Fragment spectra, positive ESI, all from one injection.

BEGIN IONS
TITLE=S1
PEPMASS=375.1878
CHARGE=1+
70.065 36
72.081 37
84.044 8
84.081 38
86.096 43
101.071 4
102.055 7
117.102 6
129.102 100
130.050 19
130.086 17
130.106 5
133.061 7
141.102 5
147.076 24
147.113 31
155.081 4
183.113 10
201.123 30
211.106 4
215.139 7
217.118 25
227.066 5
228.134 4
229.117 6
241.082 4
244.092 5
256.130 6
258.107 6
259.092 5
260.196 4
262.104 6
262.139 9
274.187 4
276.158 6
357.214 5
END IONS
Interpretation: Likely formula C15H26N4O7 ([M+H]+, ion C15H27N4O7+). Class: Polypeptides. Retention 42 s.
Peak formulas, by exact mass: m/z 70.065 C4H8N+; m/z 72.081 C4H10N+; m/z 84.044 C4H6NO+; m/z 84.081 C5H10N+; m/z 86.096 C5H12N+; m/z 102.055 C4H8NO2+; m/z 117.102 C5H13N2O+; m/z 129.102 C6H13N2O+; m/z 130.050 C5H8NO3+; m/z 130.086 C6H12NO2+; m/z 133.061 C4H9N2O3+; m/z 141.102 C7H13N2O+; m/z 147.076 C5H11N2O3+; m/z 147.113 C6H15N2O2+; m/z 155.081 C7H11N2O2+; m/z 183.113 C9H15N2O2+; m/z 201.123 C9H17N2O3+; m/z 215.139 C10H19N2O3+; m/z 217.118 C9H17N2O4+; m/z 227.066 C9H11N2O5+; m/z 228.134 C10H18N3O3+; m/z 229.117 C10H17N2O4+; m/z 241.082 C10H13N2O5+; m/z 244.092 C9H14N3O5+; m/z 256.130 C11H18N3O4+; m/z 259.092 C10H15N2O6+; m/z 262.104 C9H16N3O6+

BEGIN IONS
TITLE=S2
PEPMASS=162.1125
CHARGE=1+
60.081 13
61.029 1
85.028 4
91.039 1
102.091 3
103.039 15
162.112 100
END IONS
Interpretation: Ion formula C7H16NO3+; adduct and structure open. Retention 38 s.
Peak formulas, by exact mass: m/z 60.081 C3H10N+; m/z 61.029 C2H5O2+; m/z 85.028 C4H5O2+ loss of C3H11NO; m/z 102.091 C5H12NO+ loss of C2H4O2; m/z 103.039 C4H7O3+ loss of C3H9N; m/z 162.112 C7H16NO3+ (precursor)

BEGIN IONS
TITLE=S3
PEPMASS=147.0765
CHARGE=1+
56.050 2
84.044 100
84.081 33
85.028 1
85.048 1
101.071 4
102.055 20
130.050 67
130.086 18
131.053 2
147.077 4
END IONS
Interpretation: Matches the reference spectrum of Glutamine. Formula C5H10N2O3, ion [M+H]+, structure C(N)(=O)CCC(N)C(=O)O. Compound class: Organic acids and derivatives / Carboxylic acids and derivatives. Retention 37 s.
Peak formulas, by exact mass: m/z 56.050 C3H6N+ loss of C2H5NO3; m/z 84.044 C4H6NO+ loss of CH5NO2; m/z 85.028 C4H5O2+ loss of CH6N2O; m/z 101.071 C4H9N2O+ loss of CH2O2; m/z 102.055 C4H8NO2+ loss of CH3NO; m/z 130.050 C5H8NO3+ loss of NH3; m/z 147.077 C5H11N2O3+ (precursor)

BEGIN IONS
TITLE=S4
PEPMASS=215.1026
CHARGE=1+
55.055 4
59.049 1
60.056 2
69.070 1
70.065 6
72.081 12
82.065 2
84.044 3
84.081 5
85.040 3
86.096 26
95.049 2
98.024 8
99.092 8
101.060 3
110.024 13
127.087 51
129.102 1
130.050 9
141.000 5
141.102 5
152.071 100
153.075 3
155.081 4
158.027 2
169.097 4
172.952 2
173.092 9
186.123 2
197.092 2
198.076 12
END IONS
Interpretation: Ion formula C9H15N2O4+; adduct and structure open. Class: Carboxylic acids and derivatives. May be an in-source fragment. Retention 49 s.
Peak formulas, by exact mass: m/z 70.065 C4H8N+; m/z 72.081 C4H10N+; m/z 84.081 C5H10N+; m/z 86.096 C5H12N+; m/z 98.024 C4H4NO2+; m/z 99.092 C5H11N2+; m/z 110.024 C5H4NO2+; m/z 127.087 C6H11N2O+ loss of C3H4O3; m/z 130.050 C5H8NO3+ loss of C4H7NO; m/z 141.102 C7H13N2O+ loss of C2H2O3; m/z 152.071 C8H10NO2+ loss of CH5NO2; m/z 155.081 C7H11N2O2+ loss of C2H4O2; m/z 173.092 C7H13N2O3+ loss of C2H2O; m/z 198.076 C9H12NO4+ loss of NH3

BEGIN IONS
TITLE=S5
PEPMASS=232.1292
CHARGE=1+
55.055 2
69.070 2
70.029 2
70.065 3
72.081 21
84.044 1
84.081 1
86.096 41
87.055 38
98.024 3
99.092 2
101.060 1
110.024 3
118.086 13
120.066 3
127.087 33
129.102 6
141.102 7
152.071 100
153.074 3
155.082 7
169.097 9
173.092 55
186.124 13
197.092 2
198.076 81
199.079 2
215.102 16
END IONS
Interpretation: Likely formula C9H17N3O4 ([M+H]+, ion C9H18N3O4+). Retention 45 s.
Ranked candidates for C9H17N3O4 [M+H]+: Asn-Val, CC(C)C(NC(=O)C(N)CC(N)=O)C(=O)O: 0.32; something else: 0.68
Peak formulas, by exact mass: m/z 72.081 C4H10N+; m/z 86.096 C5H12N+; m/z 87.055 C3H7N2O+; m/z 118.086 C5H12NO2+; m/z 127.087 C6H11N2O+; m/z 129.102 C6H13N2O+; m/z 141.102 C7H13N2O+ loss of C2H5NO3; m/z 152.071 C8H10NO2+ loss of CH8N2O2; m/z 155.082 C7H11N2O2+ loss of C2H7NO2; m/z 169.097 C8H13N2O2+ loss of CH5NO2; m/z 173.092 C7H13N2O3+ loss of C2H5NO; m/z 186.124 C8H16N3O2+ loss of CH2O2; m/z 215.102 C9H15N2O4+ loss of NH3

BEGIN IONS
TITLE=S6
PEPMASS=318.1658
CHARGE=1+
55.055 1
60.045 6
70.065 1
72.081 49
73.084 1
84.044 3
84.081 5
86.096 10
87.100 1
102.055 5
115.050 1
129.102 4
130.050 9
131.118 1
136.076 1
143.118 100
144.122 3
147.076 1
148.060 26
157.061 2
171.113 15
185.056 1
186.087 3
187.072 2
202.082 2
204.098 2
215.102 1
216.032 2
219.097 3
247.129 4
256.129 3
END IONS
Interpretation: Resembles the [M+H]+ spectrum of Leu-Glu (CC(C)CC(N)C(=O)NC(CCC(=O)O)C(=O)O, m/z 261.1445); the precursor differs by +C2H3NO. That gives C13H23N3O6 ([M+H]+). The link is tentative. Retention 46 s.
Peak formulas, by exact mass: m/z 60.045 C2H6NO+; m/z 70.065 C4H8N+; m/z 72.081 C4H10N+; m/z 84.044 C4H6NO+; m/z 84.081 C5H10N+; m/z 86.096 C5H12N+; m/z 102.055 C4H8NO2+; m/z 129.102 C6H13N2O+; m/z 130.050 C5H8NO3+; m/z 136.076 C8H10NO+; m/z 143.118 C7H15N2O+; m/z 147.076 C5H11N2O3+; m/z 148.060 C5H10NO4+; m/z 171.113 C8H15N2O2+; m/z 187.072 C7H11N2O4+; m/z 202.082 C7H12N3O4+; m/z 204.098 C7H14N3O4+; m/z 219.097 C8H15N2O5+ loss of C5H9NO

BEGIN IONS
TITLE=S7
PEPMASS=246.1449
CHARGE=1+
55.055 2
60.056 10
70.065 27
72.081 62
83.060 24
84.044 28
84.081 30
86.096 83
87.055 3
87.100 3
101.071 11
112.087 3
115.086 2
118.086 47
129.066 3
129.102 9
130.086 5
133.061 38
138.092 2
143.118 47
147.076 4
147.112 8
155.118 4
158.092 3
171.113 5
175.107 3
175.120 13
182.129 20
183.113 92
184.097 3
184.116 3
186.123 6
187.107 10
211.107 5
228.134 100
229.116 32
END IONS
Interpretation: Likely formula C10H19N3O4 ([M+H]+, ion C10H20N3O4+). Class: Carboxylic acids and derivatives. Retention 44 s.
Peak formulas, by exact mass: m/z 70.065 C4H8N+; m/z 72.081 C4H10N+; m/z 83.060 C4H7N2+; m/z 84.044 C4H6NO+; m/z 84.081 C5H10N+; m/z 86.096 C5H12N+; m/z 101.071 C4H9N2O+; m/z 118.086 C5H12NO2+; m/z 129.102 C6H13N2O+; m/z 130.086 C6H12NO2+; m/z 133.061 C4H9N2O3+; m/z 143.118 C7H15N2O+; m/z 147.076 C5H11N2O3+ loss of C5H9NO; m/z 147.112 C6H15N2O2+ loss of C4H5NO2; m/z 171.113 C8H15N2O2+ loss of C2H5NO2; m/z 182.129 C9H16N3O+ loss of CH2O2 + H2O; m/z 183.113 C9H15N2O2+ loss of CH5NO2; m/z 186.123 C8H16N3O2+ loss of C2H4O2; m/z 187.107 C8H15N2O3+ loss of C2H5NO; m/z 228.134 C10H18N3O3+ loss of H2O

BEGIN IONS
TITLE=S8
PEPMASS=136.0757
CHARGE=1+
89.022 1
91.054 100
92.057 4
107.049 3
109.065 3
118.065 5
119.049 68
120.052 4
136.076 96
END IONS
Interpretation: Ion formula C8H10NO+; adduct and structure open. May be an in-source fragment. Retention 49 s.
Peak formulas, by exact mass: m/z 91.054 C7H7+ loss of CH3NO; m/z 118.065 C8H8N+ loss of H2O; m/z 119.049 C8H7O+ loss of NH3; m/z 136.076 C8H10NO+ (precursor)

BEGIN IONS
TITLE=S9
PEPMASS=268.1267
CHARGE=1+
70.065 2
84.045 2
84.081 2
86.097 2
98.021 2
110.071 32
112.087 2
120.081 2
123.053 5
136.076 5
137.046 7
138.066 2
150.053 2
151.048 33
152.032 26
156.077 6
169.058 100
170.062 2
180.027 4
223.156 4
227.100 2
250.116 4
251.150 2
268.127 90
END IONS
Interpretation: Likely formula C10H19N3O4 ([M+Na]+, ion C10H19N3NaO4+). Class: Carboxylic acids and derivatives. Retention 47 s.
Ranked candidates for C10H19N3O4 [M+Na]+: H-Val-Gln-OH, CC(C)C(N)C(=O)NC(CCC(N)=O)C(=O)O: 0.23; Glutaminyl-Valine, CC(C)C(NC(=O)C(N)CCC(N)=O)C(=O)O: 0.06; something else: 0.71
Peak formulas, by exact mass: m/z 110.071 C5H8N3+; m/z 123.053 C4H8N2NaO+; m/z 136.076 C8H10NO+; m/z 151.048 C5H8N2NaO2+; m/z 152.032 C5H7NNaO3+; m/z 156.077 C6H10N3O2+; m/z 169.058 C5H10N2NaO3+ loss of C5H9NO; m/z 180.027 C6H7NNaO4+ loss of C4H12N2; m/z 268.127 C10H19N3NaO4+ (precursor)

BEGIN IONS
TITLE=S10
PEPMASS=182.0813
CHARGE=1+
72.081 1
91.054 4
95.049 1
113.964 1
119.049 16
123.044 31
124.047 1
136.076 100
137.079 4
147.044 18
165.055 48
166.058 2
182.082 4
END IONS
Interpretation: Tyrosine, C9H11NO3, [M+H]+, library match (level 2). SMILES NC(Cc1ccc(O)cc1)C(=O)O. Retention 47 s.
Peak formulas, by exact mass: m/z 91.054 C7H7+ loss of C2H5NO3; m/z 95.049 C6H7O+ loss of C3H5NO2; m/z 119.049 C8H7O+ loss of CH5NO2; m/z 123.044 C7H7O2+ loss of C2H5NO; m/z 136.076 C8H10NO+ loss of CH2O2; m/z 147.044 C9H7O2+ loss of H2O + NH3; m/z 165.055 C9H9O3+ loss of NH3; m/z 182.082 C9H12NO3+ (precursor)

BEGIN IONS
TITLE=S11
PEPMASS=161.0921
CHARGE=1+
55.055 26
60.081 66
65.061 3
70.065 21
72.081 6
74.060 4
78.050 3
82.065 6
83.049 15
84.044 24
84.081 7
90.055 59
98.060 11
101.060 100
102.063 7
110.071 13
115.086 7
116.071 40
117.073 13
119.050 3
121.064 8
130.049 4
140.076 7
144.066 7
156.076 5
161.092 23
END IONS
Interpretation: Likely formula C6H12N2O3 ([M+H]+, ion C6H13N2O3+). Retention 41 s.
Ranked candidates for C6H12N2O3 [M+H]+: alanyl-L-alanine, CC(N)C(=O)NC(C)C(=O)O: 0.06; beta-Ala-Ala, CC(NC(=O)CCN)C(=O)O: 0.05; something else: 0.89
Peak formulas, by exact mass: m/z 55.055 C4H7+; m/z 60.081 C3H10N+; m/z 70.065 C4H8N+ loss of C2H5NO3; m/z 72.081 C4H10N+ loss of C2H3NO3; m/z 82.065 C5H8N+ loss of CH5NO3; m/z 83.049 C5H7O+ loss of CH6N2O2; m/z 84.044 C4H6NO+ loss of C2H7NO2; m/z 84.081 C5H10N+ loss of CH3NO3; m/z 90.055 C3H8NO2+ loss of C3H5NO; m/z 98.060 C5H8NO+ loss of CH5NO2; m/z 101.060 C5H9O2+ loss of CH4N2O; m/z 115.086 C5H11N2O+ loss of CH2O2; m/z 116.071 C5H10NO2+ loss of CH3NO; m/z 144.066 C6H10NO3+ loss of NH3; m/z 161.092 C6H13N2O3+ (precursor)

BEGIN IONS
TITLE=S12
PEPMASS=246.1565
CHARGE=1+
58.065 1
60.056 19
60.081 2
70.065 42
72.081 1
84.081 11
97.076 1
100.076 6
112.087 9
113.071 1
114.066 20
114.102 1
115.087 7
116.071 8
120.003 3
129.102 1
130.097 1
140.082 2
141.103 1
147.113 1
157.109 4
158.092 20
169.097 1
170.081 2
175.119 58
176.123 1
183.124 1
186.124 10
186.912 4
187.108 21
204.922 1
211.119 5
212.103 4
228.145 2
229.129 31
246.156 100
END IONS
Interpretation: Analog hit: 2-(2-amino-5-carbamimidamidopentanamido)-3-methylpentanoic acid | CCC(C)C(NC(=O)C(N)CCCN=C(N)N)C(=O)O | [M+H]+ | delta -42.0470 | -C3H6. So [M+H]+ of C9H19N5O3. The formula is firmer than the structure. Retention 36 s.
Peak formulas, by exact mass: m/z 70.065 C4H8N+; m/z 72.081 C4H10N+; m/z 84.081 C5H10N+; m/z 97.076 C5H9N2+; m/z 112.087 C5H10N3+; m/z 114.066 C4H8N3O+; m/z 115.087 C5H11N2O+; m/z 116.071 C5H10NO2+; m/z 129.102 C6H13N2O+; m/z 130.097 C5H12N3O+; m/z 140.082 C6H10N3O+; m/z 141.103 C7H13N2O+; m/z 157.109 C6H13N4O+ loss of C3H7NO2; m/z 158.092 C6H12N3O2+ loss of C3H8N2O; m/z 169.097 C8H13N2O2+ loss of CH7N3O; m/z 175.119 C6H15N4O2+ loss of C3H5NO; m/z 183.124 C8H15N4O+ loss of CH5NO2; m/z 186.124 C8H16N3O2+ loss of CH4N2O; m/z 187.108 C8H15N2O3+ loss of CH5N3; m/z 211.119 C9H15N4O2+ loss of H2O + NH3; m/z 228.145 C9H18N5O2+ loss of H2O; m/z 229.129 C9H17N4O3+ loss of NH3; m/z 246.156 C9H20N5O3+ (precursor)

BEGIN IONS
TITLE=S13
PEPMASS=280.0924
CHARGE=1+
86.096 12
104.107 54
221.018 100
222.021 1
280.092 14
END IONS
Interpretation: Best structure, with high confidence: Glycero-3-phosphocholine, C[N+](C)(C)CCOP(=O)([O-])OCC(O)CO (C8H20NO6P, [M+Na]+). Class: Glycerophospholipids. Retention 36 s.
Ranked candidates for C8H20NO6P [M+Na]+: Glycero-3-phosphocholine, C[N+](C)(C)CCOP(=O)([O-])OCC(O)CO: 0.98; something else: 0.02
Peak formulas, by exact mass: m/z 86.096 C5H12N+; m/z 104.107 C5H14NO+ choline; m/z 221.018 C5H11NaO6P+ (piece *CCOP(=O)([O-])OCC(O)CO); m/z 280.092 C8H20NNaO6P+ (precursor)

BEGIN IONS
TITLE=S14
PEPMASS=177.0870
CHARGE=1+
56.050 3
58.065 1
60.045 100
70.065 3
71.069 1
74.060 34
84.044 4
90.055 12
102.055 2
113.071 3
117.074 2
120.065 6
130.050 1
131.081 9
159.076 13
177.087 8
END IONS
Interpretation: Ion formula C6H13N2O4+; adduct and structure open. Retention 39 s.
Peak formulas, by exact mass: m/z 60.045 C2H6NO+; m/z 74.060 C3H8NO+; m/z 84.044 C4H6NO+ loss of C2H7NO3; m/z 90.055 C3H8NO2+ loss of C3H5NO2; m/z 120.065 C4H10NO3+ loss of C2H3NO; m/z 131.081 C5H11N2O2+ loss of CH2O2; m/z 159.076 C6H11N2O3+ loss of H2O; m/z 177.087 C6H13N2O4+ (precursor)

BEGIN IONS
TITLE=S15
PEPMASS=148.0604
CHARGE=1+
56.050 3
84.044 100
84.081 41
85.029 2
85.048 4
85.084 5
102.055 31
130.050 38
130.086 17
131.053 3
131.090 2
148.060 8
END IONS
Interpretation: Level 2: glutamic acid | C5H9NO4 | [M+H]+ | C(CC(=O)O)C(N)C(=O)O. (Organic acids and derivatives / Carboxylic acids and derivatives). Retention 38 s.
Peak formulas, by exact mass: m/z 56.050 C3H6N+ loss of C2H4O4; m/z 84.044 C4H6NO+ loss of CH2O2 + H2O; m/z 85.029 C4H5O2+ loss of CH5NO2; m/z 102.055 C4H8NO2+ loss of CH2O2; m/z 130.050 C5H8NO3+ loss of H2O; m/z 148.060 C5H10NO4+ (precursor)

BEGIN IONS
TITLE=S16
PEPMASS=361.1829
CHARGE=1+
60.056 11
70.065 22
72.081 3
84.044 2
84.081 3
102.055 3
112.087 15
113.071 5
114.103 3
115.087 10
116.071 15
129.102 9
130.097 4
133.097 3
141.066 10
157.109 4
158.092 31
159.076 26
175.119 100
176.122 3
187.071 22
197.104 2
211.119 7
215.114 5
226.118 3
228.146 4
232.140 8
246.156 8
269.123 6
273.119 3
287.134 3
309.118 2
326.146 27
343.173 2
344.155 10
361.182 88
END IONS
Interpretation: Likely formula C13H24N6O6 ([M+H]+, ion C13H25N6O6+). Retention 38 s.
Peak formulas, by exact mass: m/z 70.065 C4H8N+; m/z 112.087 C5H10N3+; m/z 113.071 C5H9N2O+; m/z 115.087 C5H11N2O+; m/z 116.071 C5H10NO2+; m/z 129.102 C6H13N2O+; m/z 130.097 C5H12N3O+; m/z 141.066 C6H9N2O2+; m/z 157.109 C6H13N4O+; m/z 158.092 C6H12N3O2+; m/z 159.076 C6H11N2O3+; m/z 175.119 C6H15N4O2+; m/z 187.071 C7H11N2O4+; m/z 215.114 C8H15N4O3+; m/z 228.146 C9H18N5O2+; m/z 232.140 C8H18N5O3+; m/z 246.156 C9H20N5O3+; m/z 326.146 C13H20N5O5+ loss of H2O + NH3; m/z 344.155 C13H22N5O6+ loss of NH3; m/z 361.182 C13H25N6O6+ (precursor)

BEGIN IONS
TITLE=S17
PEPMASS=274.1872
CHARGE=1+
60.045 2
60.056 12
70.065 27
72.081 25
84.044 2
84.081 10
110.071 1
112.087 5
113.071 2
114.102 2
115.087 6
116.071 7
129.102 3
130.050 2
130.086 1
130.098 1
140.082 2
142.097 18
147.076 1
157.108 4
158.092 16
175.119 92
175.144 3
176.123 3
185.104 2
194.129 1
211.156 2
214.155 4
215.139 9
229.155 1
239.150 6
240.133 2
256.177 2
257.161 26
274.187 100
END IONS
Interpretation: Ion formula C11H24N5O3+; adduct and structure open. Class: Carboxylic acids and derivatives. Retention 40 s.
Peak formulas, by exact mass: m/z 70.065 C4H8N+; m/z 72.081 C4H10N+; m/z 84.081 C5H10N+; m/z 112.087 C5H10N3+; m/z 115.087 C5H11N2O+; m/z 116.071 C5H10NO2+; m/z 142.097 C6H12N3O+; m/z 157.108 C6H13N4O+; m/z 158.092 C6H12N3O2+; m/z 175.119 C6H15N4O2+ loss of C5H9NO; m/z 214.155 C10H20N3O2+ loss of CH4N2O; m/z 215.139 C10H19N2O3+ loss of CH5N3; m/z 239.150 C11H19N4O2+ loss of H2O + NH3; m/z 257.161 C11H21N4O3+ loss of NH3; m/z 274.187 C11H24N5O3+ (precursor)

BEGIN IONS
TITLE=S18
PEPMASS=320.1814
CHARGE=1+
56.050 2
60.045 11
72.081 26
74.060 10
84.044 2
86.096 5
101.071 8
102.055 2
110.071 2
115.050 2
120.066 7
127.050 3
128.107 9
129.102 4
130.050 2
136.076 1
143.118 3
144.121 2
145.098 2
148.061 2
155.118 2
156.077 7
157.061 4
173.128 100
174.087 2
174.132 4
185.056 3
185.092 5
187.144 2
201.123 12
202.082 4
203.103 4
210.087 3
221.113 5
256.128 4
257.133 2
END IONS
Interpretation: Likely formula C13H25N3O6 ([M+H]+, ion C13H26N3O6+). Class: Polypeptides. Retention 51 s.
Ranked candidates for C13H25N3O6 [M+H]+: Val-Thr-Thr, CC(C)C(N)C(=O)NC(C(=O)NC(C(=O)O)C(C)O)C(C)O: 0.48; something else: 0.52
Peak formulas, by exact mass: m/z 60.045 C2H6NO+; m/z 72.081 C4H10N+; m/z 74.060 C3H8NO+; m/z 86.096 C5H12N+; m/z 101.071 C4H9N2O+; m/z 120.066 C4H10NO3+; m/z 128.107 C7H14NO+; m/z 129.102 C6H13N2O+; m/z 156.077 C6H10N3O2+; m/z 173.128 C8H17N2O2+; m/z 185.092 C8H13N2O3+; m/z 201.123 C9H17N2O3+; m/z 202.082 C7H12N3O4+; m/z 203.103 C8H15N2O4+; m/z 221.113 C8H17N2O5+ loss of C5H9NO; m/z 256.128 C11H18N3O4+ loss of C2H8O2

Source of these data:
Source given for the study: Mammalia
Mass spectrometer: Q Exactive
Study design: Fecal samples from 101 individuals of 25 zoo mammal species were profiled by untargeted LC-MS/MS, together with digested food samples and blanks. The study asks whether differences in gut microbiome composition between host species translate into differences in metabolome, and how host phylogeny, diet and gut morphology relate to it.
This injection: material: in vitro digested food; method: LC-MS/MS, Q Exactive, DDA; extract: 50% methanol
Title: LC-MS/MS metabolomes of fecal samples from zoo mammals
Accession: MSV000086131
